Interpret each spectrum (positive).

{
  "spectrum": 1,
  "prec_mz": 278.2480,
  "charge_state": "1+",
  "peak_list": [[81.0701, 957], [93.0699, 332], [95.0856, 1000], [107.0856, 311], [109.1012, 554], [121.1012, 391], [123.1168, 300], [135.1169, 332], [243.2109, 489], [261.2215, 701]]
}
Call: Composition C18H32NO+; not identified further. Estimated probability 0.96. Retention 10.4 min.
Assigned peaks: m/z 81.0701 C6H9+ | m/z 93.0699 C7H9+ | m/z 95.0856 C7H11+ | m/z 107.0856 C8H11+ | m/z 109.1012 C8H13+ | m/z 121.1012 C9H13+ | m/z 123.1168 C9H15+ | m/z 135.1169 C10H15+ | m/z 243.2109 C18H27+ (loss of H2O + NH3) | m/z 261.2215 C18H29O+ (loss of NH3)

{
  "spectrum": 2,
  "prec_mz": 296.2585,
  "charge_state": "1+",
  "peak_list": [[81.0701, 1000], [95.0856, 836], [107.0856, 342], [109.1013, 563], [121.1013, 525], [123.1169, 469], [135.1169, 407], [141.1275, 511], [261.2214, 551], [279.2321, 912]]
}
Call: Composition C18H34NO2+; not identified further. Estimated probability 1.00. Retention 10.3 min.
Assigned peaks: m/z 81.0701 C6H9+ | m/z 95.0856 C7H11+ | m/z 107.0856 C8H11+ | m/z 109.1013 C8H13+ | m/z 121.1013 C9H13+ | m/z 123.1169 C9H15+ | m/z 135.1169 C10H15+ | m/z 141.1275 C9H17O+ | m/z 261.2214 C18H29O+ (loss of H2O + NH3) | m/z 279.2321 C18H31O2+ (loss of NH3)

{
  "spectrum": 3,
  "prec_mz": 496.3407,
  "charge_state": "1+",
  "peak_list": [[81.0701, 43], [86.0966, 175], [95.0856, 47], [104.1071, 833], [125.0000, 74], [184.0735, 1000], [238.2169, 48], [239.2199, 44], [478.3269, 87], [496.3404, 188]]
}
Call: [M+H]+ of LPC 16:0, C24H50NO7P (rule-based lipid annotation). Retention 10.4 min.
Assigned peaks: m/z 81.0701 C6H9+ | m/z 86.0966 C5H12N+ | m/z 95.0856 C7H11+ | m/z 104.1071 C5H14NO+ | m/z 125.0000 C2H6O4P+ | m/z 184.0735 C5H15NO4P+ | m/z 238.2169 C15H28NO+ | m/z 496.3404 C24H51NO7P+ (precursor)

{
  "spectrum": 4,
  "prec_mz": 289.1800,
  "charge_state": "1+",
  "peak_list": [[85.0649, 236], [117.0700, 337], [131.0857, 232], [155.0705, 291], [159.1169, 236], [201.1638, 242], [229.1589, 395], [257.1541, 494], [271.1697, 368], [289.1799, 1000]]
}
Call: Composition C18H25O3+; not identified further. Estimated probability 0.99. Retention 10.2 min.
Assigned peaks: m/z 85.0649 C5H9O+ | m/z 117.0700 C9H9+ | m/z 131.0857 C10H11+ | m/z 155.0705 C8H11O3+ | m/z 159.1169 C12H15+ | m/z 201.1638 C15H21+ (loss of C3H4O3) | m/z 229.1589 C16H21O+ (loss of C2H4O2) | m/z 257.1541 C17H21O2+ (loss of CH4O) | m/z 271.1697 C18H23O2+ (loss of H2O) | m/z 289.1799 C18H25O3+ (precursor)

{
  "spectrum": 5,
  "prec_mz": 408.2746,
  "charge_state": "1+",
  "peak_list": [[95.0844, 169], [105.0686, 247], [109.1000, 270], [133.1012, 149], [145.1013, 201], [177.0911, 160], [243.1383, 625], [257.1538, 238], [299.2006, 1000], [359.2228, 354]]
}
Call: Likely formula C23H34O5 ([M+NH4]+, ion C23H38NO5+). Estimated probability 1.00. Retention 10.3 min.
Assigned peaks: m/z 133.1012 C10H13+ | m/z 145.1013 C11H13+ | m/z 177.0911 C11H13O2+ | m/z 299.2006 C20H27O2+ | m/z 359.2228 C22H31O4+ (loss of CH7NO)

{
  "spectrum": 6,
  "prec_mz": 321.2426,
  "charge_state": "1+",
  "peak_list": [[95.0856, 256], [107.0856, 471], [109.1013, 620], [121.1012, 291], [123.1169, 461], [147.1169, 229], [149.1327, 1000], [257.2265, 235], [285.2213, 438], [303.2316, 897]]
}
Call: Composition C20H33O3+; not identified further. Likely class: Prenol lipids. Estimated probability 1.00. Retention 10.3 min.
Assigned peaks: m/z 95.0856 C7H11+ | m/z 107.0856 C8H11+ | m/z 109.1013 C8H13+ | m/z 121.1012 C9H13+ | m/z 123.1169 C9H15+ | m/z 147.1169 C11H15+ | m/z 149.1327 C11H17+ | m/z 257.2265 C19H29+ (loss of CH2O2 + H2O) | m/z 285.2213 C20H29O+ (loss of 2 H2O) | m/z 303.2316 C20H31O2+ (loss of H2O)

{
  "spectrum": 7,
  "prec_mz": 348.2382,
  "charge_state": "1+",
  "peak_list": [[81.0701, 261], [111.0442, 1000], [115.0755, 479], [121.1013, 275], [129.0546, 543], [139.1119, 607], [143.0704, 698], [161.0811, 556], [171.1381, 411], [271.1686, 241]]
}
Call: Likely formula C17H30O6 ([M+NH4]+, ion C17H34NO6+). Likely class: Fatty Acyls. Estimated probability 0.96. Retention 10.3 min.
Assigned peaks: m/z 81.0701 C6H9+ | m/z 111.0442 C6H7O2+ | m/z 115.0755 C6H11O2+ | m/z 121.1013 C9H13+ | m/z 129.0546 C6H9O3+ | m/z 139.1119 C9H15O+ | m/z 143.0704 C7H11O3+ | m/z 161.0811 C7H13O4+ | m/z 171.1381 C10H19O2+

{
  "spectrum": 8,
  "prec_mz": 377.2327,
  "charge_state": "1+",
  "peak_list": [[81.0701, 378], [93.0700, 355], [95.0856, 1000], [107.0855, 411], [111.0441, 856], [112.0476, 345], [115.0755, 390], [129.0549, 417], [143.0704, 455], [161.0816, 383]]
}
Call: Composition C22H33O5+; not identified further. Estimated probability 1.00. Retention 10.3 min.
Assigned peaks: m/z 81.0701 C6H9+ | m/z 93.0700 C7H9+ | m/z 95.0856 C7H11+ | m/z 107.0855 C8H11+ | m/z 111.0441 C6H7O2+ | m/z 115.0755 C6H11O2+ | m/z 129.0549 C6H9O3+ | m/z 143.0704 C7H11O3+ | m/z 161.0816 C7H13O4+

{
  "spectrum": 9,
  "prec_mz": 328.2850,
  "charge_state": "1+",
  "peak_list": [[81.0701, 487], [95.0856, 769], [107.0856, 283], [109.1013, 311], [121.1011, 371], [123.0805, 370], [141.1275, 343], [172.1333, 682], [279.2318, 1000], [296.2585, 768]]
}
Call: Composition C19H38NO3+; not identified further. Estimated probability 1.00. Retention 10.3 min.
Assigned peaks: m/z 81.0701 C6H9+ | m/z 95.0856 C7H11+ | m/z 107.0856 C8H11+ | m/z 109.1013 C8H13+ | m/z 121.1011 C9H13+ | m/z 123.0805 C8H11O+ | m/z 141.1275 C9H17O+ | m/z 172.1333 C9H18NO2+ | m/z 279.2318 C18H31O2+ (loss of CH7NO) | m/z 296.2585 C18H34NO2+ (loss of CH4O)

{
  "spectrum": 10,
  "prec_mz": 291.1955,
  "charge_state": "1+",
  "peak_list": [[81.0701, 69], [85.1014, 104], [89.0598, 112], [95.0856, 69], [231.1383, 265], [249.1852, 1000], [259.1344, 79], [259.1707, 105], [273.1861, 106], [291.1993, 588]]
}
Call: Unknown. Retention 10.2 min.

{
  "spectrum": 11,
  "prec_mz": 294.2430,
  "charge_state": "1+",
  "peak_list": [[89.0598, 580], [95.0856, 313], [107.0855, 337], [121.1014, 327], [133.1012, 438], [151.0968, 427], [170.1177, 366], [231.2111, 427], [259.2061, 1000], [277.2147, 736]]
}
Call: Composition C18H32NO2+; not identified further. Estimated probability 1.00. Retention 10.2 min.
Assigned peaks: m/z 95.0856 C7H11+ | m/z 107.0855 C8H11+ | m/z 121.1014 C9H13+ | m/z 133.1012 C10H13+ | m/z 170.1177 C9H16NO2+ | m/z 231.2111 C17H27+ (loss of CH5NO2) | m/z 259.2061 C18H27O+ (loss of H2O + NH3)

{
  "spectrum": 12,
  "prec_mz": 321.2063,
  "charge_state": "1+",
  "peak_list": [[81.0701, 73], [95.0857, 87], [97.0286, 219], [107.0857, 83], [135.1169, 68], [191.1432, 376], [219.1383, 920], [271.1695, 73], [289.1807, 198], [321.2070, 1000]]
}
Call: Composition C19H29O4+; not identified further. Estimated probability 1.00. Retention 10.2 min.
Assigned peaks: m/z 81.0701 C6H9+ | m/z 95.0857 C7H11+ | m/z 97.0286 C5H5O2+ | m/z 107.0857 C8H11+ | m/z 135.1169 C10H15+ | m/z 191.1432 C13H19O+ | m/z 219.1383 C14H19O2+ | m/z 271.1695 C18H23O2+ (loss of CH6O2) | m/z 289.1807 C18H25O3+ (loss of CH4O) | m/z 321.2070 C19H29O4+ (precursor)

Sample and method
Source given for the study: environmental samples
Mass spectrometer: Q Exactive
Study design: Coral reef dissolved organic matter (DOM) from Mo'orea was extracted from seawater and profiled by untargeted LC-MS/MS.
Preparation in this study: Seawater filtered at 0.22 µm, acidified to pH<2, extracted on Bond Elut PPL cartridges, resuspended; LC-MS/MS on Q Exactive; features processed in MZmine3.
Setting: coral reef, Mo'orea
Method: Q Exactive LC-MS/MS, PPL extract
Material: seawater DOM (PPL extract)
Project: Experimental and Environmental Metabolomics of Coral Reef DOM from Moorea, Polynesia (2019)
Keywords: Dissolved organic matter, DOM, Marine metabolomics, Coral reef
